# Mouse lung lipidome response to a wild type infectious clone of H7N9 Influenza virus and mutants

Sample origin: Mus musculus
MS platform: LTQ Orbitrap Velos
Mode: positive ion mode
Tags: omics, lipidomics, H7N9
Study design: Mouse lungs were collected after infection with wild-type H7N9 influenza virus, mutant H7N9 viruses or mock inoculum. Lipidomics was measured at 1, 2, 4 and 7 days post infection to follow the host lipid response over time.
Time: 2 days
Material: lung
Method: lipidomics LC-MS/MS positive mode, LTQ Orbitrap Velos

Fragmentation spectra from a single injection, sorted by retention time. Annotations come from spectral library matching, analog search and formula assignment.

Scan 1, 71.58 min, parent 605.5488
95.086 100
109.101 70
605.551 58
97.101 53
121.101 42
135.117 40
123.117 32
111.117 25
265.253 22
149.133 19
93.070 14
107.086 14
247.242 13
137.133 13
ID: The ion is C39H73O4+.
Fragment ions: m/z 93.070 C7H9+; m/z 95.086 C7H11+; m/z 97.101 C7H13+; m/z 107.086 C8H11+; m/z 109.101 C8H13+; m/z 111.117 C8H15+; m/z 121.101 C9H13+; m/z 123.117 C9H15+; m/z 135.117 C10H15+; m/z 137.133 C10H17+; m/z 149.133 C11H17+; m/z 247.242 C18H31+; m/z 265.253 C18H33O+; m/z 605.551 precursor

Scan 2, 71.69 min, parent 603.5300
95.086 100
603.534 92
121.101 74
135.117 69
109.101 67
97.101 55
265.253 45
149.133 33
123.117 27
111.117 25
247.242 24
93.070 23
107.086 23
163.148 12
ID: C39H71O4+; most likely C39H72O5 as [M+H-H2O]+. No structure assigned. Class: Glycerolipids.
Fragment ions: m/z 93.070 C7H9+; m/z 95.086 C7H11+; m/z 97.101 C7H13+; m/z 107.086 C8H11+; m/z 109.101 C8H13+; m/z 111.117 C8H15+; m/z 121.101 C9H13+; m/z 123.117 C9H15+; m/z 135.117 C10H15+; m/z 149.133 C11H17+; m/z 163.148 C12H19+; m/z 247.242 C18H31+; m/z 265.253 C18H33O+; m/z 603.534 precursor

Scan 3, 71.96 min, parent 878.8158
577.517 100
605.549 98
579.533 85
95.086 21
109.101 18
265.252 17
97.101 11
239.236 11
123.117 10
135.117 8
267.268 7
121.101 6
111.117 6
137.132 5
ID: Lipid: TG 52:1 (C55H104O6, [M+NH4]+).
Fragment ions: m/z 95.086 C7H11+; m/z 97.101 C7H13+; m/z 109.101 C8H13+; m/z 111.117 C8H15+; m/z 121.101 C9H13+; m/z 123.117 C9H15+; m/z 135.117 C10H15+; m/z 137.132 C10H17+; m/z 239.236 C16H31O+; m/z 265.252 C18H33O+; m/z 267.268 C18H35O+; m/z 577.517 C37H69O4+; m/z 579.533 C37H71O4+; m/z 605.549 C39H73O4+

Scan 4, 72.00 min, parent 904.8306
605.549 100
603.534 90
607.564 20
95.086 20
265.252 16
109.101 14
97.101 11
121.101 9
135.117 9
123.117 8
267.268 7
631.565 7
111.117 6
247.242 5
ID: triacylglycerol; TG 54:2; C57H106O6; [M+NH4]+.
Fragment ions: m/z 95.086 C7H11+; m/z 97.101 C7H13+; m/z 109.101 C8H13+; m/z 111.117 C8H15+; m/z 121.101 C9H13+; m/z 123.117 C9H15+; m/z 135.117 C10H15+; m/z 247.242 C18H31+; m/z 265.252 C18H33O+; m/z 267.268 C18H35O+; m/z 603.534 C39H71O4+; m/z 605.549 C39H73O4+; m/z 607.564 C39H75O4+; m/z 631.565 C41H75O4+

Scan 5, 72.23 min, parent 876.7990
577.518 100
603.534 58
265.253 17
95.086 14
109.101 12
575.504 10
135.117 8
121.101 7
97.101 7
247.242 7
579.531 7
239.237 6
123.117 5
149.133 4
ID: triacylglycerol; TG 52:2; C55H102O6; [M+NH4]+.
Fragment ions: m/z 95.086 C7H11+; m/z 97.101 C7H13+; m/z 109.101 C8H13+; m/z 121.101 C9H13+; m/z 123.117 C9H15+; m/z 135.117 C10H15+; m/z 149.133 C11H17+; m/z 239.237 C16H31O+; m/z 247.242 C18H31+; m/z 265.253 C18H33O+; m/z 575.504 C37H67O4+; m/z 577.518 C37H69O4+; m/z 603.534 C39H71O4+

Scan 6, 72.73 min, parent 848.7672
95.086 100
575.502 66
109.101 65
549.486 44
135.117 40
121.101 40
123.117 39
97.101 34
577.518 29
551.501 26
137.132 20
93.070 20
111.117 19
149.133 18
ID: Level 3: TG 50:2 | C53H98O6 | [M+NH4]+.
Fragment ions: m/z 93.070 C7H9+; m/z 95.086 C7H11+; m/z 97.101 C7H13+; m/z 109.101 C8H13+; m/z 111.117 C8H15+; m/z 121.101 C9H13+; m/z 123.117 C9H15+; m/z 135.117 C10H15+; m/z 137.132 C10H17+; m/z 149.133 C11H17+; m/z 549.486 C35H65O4+; m/z 551.501 C35H67O4+; m/z 575.502 C37H67O4+; m/z 577.518 C37H69O4+

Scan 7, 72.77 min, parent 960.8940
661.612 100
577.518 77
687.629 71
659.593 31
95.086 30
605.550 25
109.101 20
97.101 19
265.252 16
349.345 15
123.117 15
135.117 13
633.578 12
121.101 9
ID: triacylglycerol; TG 58:2; C61H114O6; [M+NH4]+.
Fragment ions: m/z 95.086 C7H11+; m/z 97.101 C7H13+; m/z 109.101 C8H13+; m/z 121.101 C9H13+; m/z 123.117 C9H15+; m/z 135.117 C10H15+; m/z 265.252 C18H33O+; m/z 349.345 C24H45O+; m/z 577.518 C37H69O4+; m/z 605.550 C39H73O4+; m/z 661.612 C43H81O4+; m/z 687.629 C45H83O4+

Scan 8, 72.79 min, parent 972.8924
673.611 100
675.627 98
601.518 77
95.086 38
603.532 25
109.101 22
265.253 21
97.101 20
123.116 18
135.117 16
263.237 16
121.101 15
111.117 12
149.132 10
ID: Lipid: TG 59:3 (C62H114O6, [M+NH4]+).
Fragment ions: m/z 95.086 C7H11+; m/z 97.101 C7H13+; m/z 109.101 C8H13+; m/z 111.117 C8H15+; m/z 121.101 C9H13+; m/z 123.116 C9H15+; m/z 135.117 C10H15+; m/z 149.132 C11H17+; m/z 263.237 C18H31O+; m/z 265.253 C18H33O+; m/z 601.518 C39H69O4+; m/z 603.532 C39H71O4+; m/z 673.611 C44H81O4+; m/z 675.627 C44H83O4+

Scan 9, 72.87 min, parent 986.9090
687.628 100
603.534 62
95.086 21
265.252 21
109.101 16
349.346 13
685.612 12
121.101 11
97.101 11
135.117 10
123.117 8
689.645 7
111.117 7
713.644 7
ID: [M+NH4]+ of TG 60:3, C63H116O6 (rule-based lipid annotation).
Fragment ions: m/z 95.086 C7H11+; m/z 97.101 C7H13+; m/z 109.101 C8H13+; m/z 111.117 C8H15+; m/z 121.101 C9H13+; m/z 123.117 C9H15+; m/z 135.117 C10H15+; m/z 265.252 C18H33O+; m/z 349.346 C24H45O+; m/z 603.534 C39H71O4+; m/z 685.612 C45H81O4+; m/z 687.628 C45H83O4+; m/z 689.645 C45H85O4+; m/z 713.644 C47H85O4+

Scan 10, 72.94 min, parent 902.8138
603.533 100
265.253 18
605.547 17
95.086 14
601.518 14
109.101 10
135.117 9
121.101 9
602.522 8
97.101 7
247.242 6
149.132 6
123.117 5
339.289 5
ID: Level 3: TG 54:3 | C57H104O6 | [M+NH4]+.
Fragment ions: m/z 95.086 C7H11+; m/z 97.101 C7H13+; m/z 109.101 C8H13+; m/z 121.101 C9H13+; m/z 123.117 C9H15+; m/z 135.117 C10H15+; m/z 149.132 C11H17+; m/z 247.242 C18H31+; m/z 265.253 C18H33O+; m/z 339.289 C21H39O3+; m/z 601.518 C39H69O4+; m/z 603.533 C39H71O4+; m/z 605.547 C39H73O4+

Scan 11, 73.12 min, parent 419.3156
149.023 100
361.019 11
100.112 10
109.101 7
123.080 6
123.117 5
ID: C26H43O4+; most likely C26H42O4 as [M+H]+. No structure assigned. Class: Benzene and substituted derivatives.
Fragment ions: m/z 109.101 C8H13+; m/z 123.080 C8H11O+; m/z 123.117 C9H15+; m/z 149.023 C8H5O3+
Chance of each structure for C26H42O4 [M+H]+: Diisononyl phthalate, CC(C)CCCCCCOC(=O)c1ccccc1C(=O)OCCCCCCC(C)C: 30%; Octyl decyl phthalate, CCCCCCCCCCOC(=O)c1ccccc1C(=O)OCCCCCCCC: 4%; Dinonyl phthalate, CCCCCCCCCOC(=O)c1ccccc1C(=O)OCCCCCCCCC: 3%; not listed: 63%

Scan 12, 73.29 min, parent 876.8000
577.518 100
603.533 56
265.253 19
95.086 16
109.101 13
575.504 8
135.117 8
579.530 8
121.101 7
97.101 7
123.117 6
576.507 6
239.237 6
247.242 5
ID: Level 3: TG 52:2 | C55H102O6 | [M+NH4]+.
Fragment ions: m/z 95.086 C7H11+; m/z 97.101 C7H13+; m/z 109.101 C8H13+; m/z 121.101 C9H13+; m/z 123.117 C9H15+; m/z 135.117 C10H15+; m/z 239.237 C16H31O+; m/z 247.242 C18H31+; m/z 265.253 C18H33O+; m/z 575.504 C37H67O4+; m/z 577.518 C37H69O4+; m/z 603.533 C39H71O4+

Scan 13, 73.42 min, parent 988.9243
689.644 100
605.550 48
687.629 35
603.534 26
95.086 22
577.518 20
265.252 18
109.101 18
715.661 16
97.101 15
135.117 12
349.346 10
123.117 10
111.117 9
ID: Level 3: TG 60:2 | C63H118O6 | [M+NH4]+.
Fragment ions: m/z 95.086 C7H11+; m/z 97.101 C7H13+; m/z 109.101 C8H13+; m/z 111.117 C8H15+; m/z 123.117 C9H15+; m/z 135.117 C10H15+; m/z 265.252 C18H33O+; m/z 349.346 C24H45O+; m/z 577.518 C37H69O4+; m/z 603.534 C39H71O4+; m/z 605.550 C39H73O4+; m/z 687.629 C45H83O4+; m/z 689.644 C45H85O4+; m/z 715.661 C47H87O4+

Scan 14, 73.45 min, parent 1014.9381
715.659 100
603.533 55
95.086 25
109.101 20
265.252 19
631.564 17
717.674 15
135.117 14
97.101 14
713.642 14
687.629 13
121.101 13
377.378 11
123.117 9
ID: triacylglycerol; TG 62:3; C65H120O6; [M+NH4]+.
Fragment ions: m/z 95.086 C7H11+; m/z 97.101 C7H13+; m/z 109.101 C8H13+; m/z 121.101 C9H13+; m/z 123.117 C9H15+; m/z 135.117 C10H15+; m/z 265.252 C18H33O+; m/z 377.378 C26H49O+; m/z 603.533 C39H71O4+; m/z 631.564 C41H75O4+; m/z 687.629 C45H83O4+; m/z 713.642 C47H85O4+; m/z 715.659 C47H87O4+; m/z 717.674 C47H89O4+

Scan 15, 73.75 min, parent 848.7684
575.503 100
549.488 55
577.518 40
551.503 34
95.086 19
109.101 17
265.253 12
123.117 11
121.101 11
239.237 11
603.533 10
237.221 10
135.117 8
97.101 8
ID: Level 3: TG 50:2 | C53H98O6 | [M+NH4]+. Sum composition; the individual chains are not resolved.
Fragment ions: m/z 95.086 C7H11+; m/z 97.101 C7H13+; m/z 109.101 C8H13+; m/z 121.101 C9H13+; m/z 123.117 C9H15+; m/z 135.117 C10H15+; m/z 237.221 C16H29O+; m/z 239.237 C16H31O+; m/z 265.253 C18H33O+; m/z 549.488 C35H65O4+; m/z 551.503 C35H67O4+; m/z 575.503 C37H67O4+; m/z 577.518 C37H69O4+; m/z 603.533 C39H71O4+

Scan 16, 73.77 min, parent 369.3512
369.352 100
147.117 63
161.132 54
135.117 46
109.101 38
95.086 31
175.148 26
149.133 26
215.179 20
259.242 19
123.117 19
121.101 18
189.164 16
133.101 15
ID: The ion is C27H45+. Class: Steroids and steroid derivatives.
Fragment ions: m/z 95.086 C7H11+; m/z 109.101 C8H13+; m/z 121.101 C9H13+; m/z 123.117 C9H15+; m/z 133.101 C10H13+; m/z 135.117 C10H15+; m/z 147.117 C11H15+; m/z 149.133 C11H17+; m/z 161.132 C12H17+; m/z 175.148 C13H19+; m/z 189.164 C14H21+; m/z 215.179 C16H23+; m/z 259.242 C19H31+; m/z 369.352 precursor

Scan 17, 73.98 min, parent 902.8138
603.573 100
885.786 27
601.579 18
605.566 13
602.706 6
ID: Best ion formula, uncertain: C57H108NO6+.
Fragment ions: m/z 603.573 C40H75O3+; m/z 885.786 C57H105O6+ loss of NH3

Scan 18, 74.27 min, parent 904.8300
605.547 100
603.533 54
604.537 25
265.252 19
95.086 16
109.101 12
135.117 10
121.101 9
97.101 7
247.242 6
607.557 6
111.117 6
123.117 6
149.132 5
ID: Lipid: TG 54:2 (C57H106O6, [M+NH4]+). Only the total of carbons and double bonds is known.
Fragment ions: m/z 95.086 C7H11+; m/z 97.101 C7H13+; m/z 109.101 C8H13+; m/z 111.117 C8H15+; m/z 121.101 C9H13+; m/z 123.117 C9H15+; m/z 135.117 C10H15+; m/z 149.132 C11H17+; m/z 247.242 C18H31+; m/z 265.252 C18H33O+; m/z 603.533 C39H71O4+; m/z 605.547 C39H73O4+

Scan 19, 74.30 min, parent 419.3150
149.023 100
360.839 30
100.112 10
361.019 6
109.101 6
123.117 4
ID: C26H43O4+; most likely C26H42O4 as [M+H]+. No structure assigned.
Fragment ions: m/z 109.101 C8H13+; m/z 123.117 C9H15+; m/z 149.023 C8H5O3+
Chance of each structure for C26H42O4 [M+H]+: Diisononyl phthalate, CC(C)CCCCCCOC(=O)c1ccccc1C(=O)OCCCCCCC(C)C: 30%; Octyl decyl phthalate, CCCCCCCCCCOC(=O)c1ccccc1C(=O)OCCCCCCCC: 4%; Dinonyl phthalate, CCCCCCCCCOC(=O)c1ccccc1C(=O)OCCCCCCCCC: 3%; not listed: 63%

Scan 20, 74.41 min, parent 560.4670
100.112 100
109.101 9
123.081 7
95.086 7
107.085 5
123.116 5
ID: The ion is C35H62NO4+.
Fragment ions: m/z 95.086 C7H11+; m/z 100.112 C6H14N+; m/z 107.085 C8H11+; m/z 109.101 C8H13+; m/z 123.081 C8H11O+; m/z 123.116 C9H15+

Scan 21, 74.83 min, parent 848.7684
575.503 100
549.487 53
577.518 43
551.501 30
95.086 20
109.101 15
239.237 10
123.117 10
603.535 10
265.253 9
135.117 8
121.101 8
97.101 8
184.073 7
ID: triacylglycerol; TG 50:2; C53H98O6; [M+NH4]+.
Fragment ions: m/z 95.086 C7H11+; m/z 97.101 C7H13+; m/z 109.101 C8H13+; m/z 121.101 C9H13+; m/z 123.117 C9H15+; m/z 135.117 C10H15+; m/z 239.237 C16H31O+; m/z 265.253 C18H33O+; m/z 549.487 C35H65O4+; m/z 551.501 C35H67O4+; m/z 575.503 C37H67O4+; m/z 577.518 C37H69O4+; m/z 603.535 C39H71O4+

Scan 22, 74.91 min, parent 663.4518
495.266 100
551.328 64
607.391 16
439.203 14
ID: Level 2: Tris(2,4-di-tert-butylphenyl)phosphate | C42H63O4P | [M+H]+ | CC(C)(C)c1cc(C(C)(C)C)ccc1OP(=O)(Oc1ccc(C(C)(C)C)cc1C(C)(C)C)Oc1ccc(C(C)(C)C)cc1C(C)(C)C.
Fragment ions: m/z 439.203 C26H32O4P+; m/z 495.266 C30H40O4P+; m/z 551.328 C34H48O4P+; m/z 607.391 C38H56O4P+ loss of C4H8

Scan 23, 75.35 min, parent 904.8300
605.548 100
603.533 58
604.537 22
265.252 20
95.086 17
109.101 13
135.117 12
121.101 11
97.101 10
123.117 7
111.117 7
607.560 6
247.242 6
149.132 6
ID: triacylglycerol; TG 54:2; C57H106O6; [M+NH4]+. Sum composition; the individual chains are not resolved.
Fragment ions: m/z 95.086 C7H11+; m/z 97.101 C7H13+; m/z 109.101 C8H13+; m/z 111.117 C8H15+; m/z 121.101 C9H13+; m/z 123.117 C9H15+; m/z 135.117 C10H15+; m/z 149.132 C11H17+; m/z 247.242 C18H31+; m/z 265.252 C18H33O+; m/z 603.533 C39H71O4+; m/z 605.548 C39H73O4+

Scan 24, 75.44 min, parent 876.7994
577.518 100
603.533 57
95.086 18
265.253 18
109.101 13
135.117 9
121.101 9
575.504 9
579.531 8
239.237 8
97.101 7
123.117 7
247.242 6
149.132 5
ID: Lipid: TG 52:2 (C55H102O6, [M+NH4]+).
Fragment ions: m/z 95.086 C7H11+; m/z 97.101 C7H13+; m/z 109.101 C8H13+; m/z 121.101 C9H13+; m/z 123.117 C9H15+; m/z 135.117 C10H15+; m/z 149.132 C11H17+; m/z 239.237 C16H31O+; m/z 247.242 C18H31+; m/z 265.253 C18H33O+; m/z 575.504 C37H67O4+; m/z 577.518 C37H69O4+; m/z 603.533 C39H71O4+

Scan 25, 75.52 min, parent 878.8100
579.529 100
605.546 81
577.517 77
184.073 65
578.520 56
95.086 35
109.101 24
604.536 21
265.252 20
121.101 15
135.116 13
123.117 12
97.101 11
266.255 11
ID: Level 4: C55H108NO6+.
Fragment ions: m/z 95.086 C7H11+; m/z 97.101 C7H13+; m/z 109.101 C8H13+; m/z 121.101 C9H13+; m/z 123.117 C9H15+; m/z 135.116 C10H15+; m/z 184.073 C9H12O4+•; m/z 265.252 C18H33O+; m/z 577.517 C37H69O4+

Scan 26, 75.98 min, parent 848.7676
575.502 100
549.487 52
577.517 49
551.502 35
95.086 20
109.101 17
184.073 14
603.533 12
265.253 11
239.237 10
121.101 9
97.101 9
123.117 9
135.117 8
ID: Lipid: TG 50:2 (C53H98O6, [M+NH4]+).
Fragment ions: m/z 95.086 C7H11+; m/z 97.101 C7H13+; m/z 109.101 C8H13+; m/z 121.101 C9H13+; m/z 123.117 C9H15+; m/z 135.117 C10H15+; m/z 239.237 C16H31O+; m/z 265.253 C18H33O+; m/z 549.487 C35H65O4+; m/z 551.502 C35H67O4+; m/z 575.502 C37H67O4+; m/z 577.517 C37H69O4+; m/z 603.533 C39H71O4+

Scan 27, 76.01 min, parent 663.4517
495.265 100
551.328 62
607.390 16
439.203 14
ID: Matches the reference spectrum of Tris(2,4-di-tert-butylphenyl)phosphate. Formula C42H63O4P, ion [M+H]+, structure CC(C)(C)c1ccc(OP(=O)(Oc2ccc(C(C)(C)C)cc2C(C)(C)C)Oc2ccc(C(C)(C)C)cc2C(C)(C)C)c(C(C)(C)C)c1.
Fragment ions: m/z 439.203 C26H32O4P+; m/z 495.265 C30H40O4P+; m/z 551.328 C34H48O4P+; m/z 607.390 C38H56O4P+ loss of C4H8

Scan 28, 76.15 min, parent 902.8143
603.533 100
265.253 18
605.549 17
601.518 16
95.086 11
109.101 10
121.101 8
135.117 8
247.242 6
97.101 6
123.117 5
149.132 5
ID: Level 3: TG 54:3 | C57H104O6 | [M+NH4]+.
Fragment ions: m/z 95.086 C7H11+; m/z 97.101 C7H13+; m/z 109.101 C8H13+; m/z 121.101 C9H13+; m/z 123.117 C9H15+; m/z 135.117 C10H15+; m/z 149.132 C11H17+; m/z 247.242 C18H31+; m/z 265.253 C18H33O+; m/z 601.518 C39H69O4+; m/z 603.533 C39H71O4+; m/z 605.549 C39H73O4+

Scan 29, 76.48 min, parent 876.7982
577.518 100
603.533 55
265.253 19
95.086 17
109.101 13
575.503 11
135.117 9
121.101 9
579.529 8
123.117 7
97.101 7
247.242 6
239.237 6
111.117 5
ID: triacylglycerol; TG 52:2; C55H102O6; [M+NH4]+.
Fragment ions: m/z 95.086 C7H11+; m/z 97.101 C7H13+; m/z 109.101 C8H13+; m/z 111.117 C8H15+; m/z 121.101 C9H13+; m/z 123.117 C9H15+; m/z 135.117 C10H15+; m/z 239.237 C16H31O+; m/z 247.242 C18H31+; m/z 265.253 C18H33O+; m/z 575.503 C37H67O4+; m/z 577.518 C37H69O4+; m/z 603.533 C39H71O4+

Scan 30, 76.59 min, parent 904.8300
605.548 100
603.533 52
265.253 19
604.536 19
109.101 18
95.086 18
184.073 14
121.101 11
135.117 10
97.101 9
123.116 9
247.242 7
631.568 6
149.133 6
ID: Level 3: TG 54:2 | C57H106O6 | [M+NH4]+. Sum composition; the individual chains are not resolved.
Fragment ions: m/z 95.086 C7H11+; m/z 97.101 C7H13+; m/z 109.101 C8H13+; m/z 121.101 C9H13+; m/z 123.116 C9H15+; m/z 135.117 C10H15+; m/z 149.133 C11H17+; m/z 247.242 C18H31+; m/z 265.253 C18H33O+; m/z 603.533 C39H71O4+; m/z 605.548 C39H73O4+; m/z 631.568 C41H75O4+
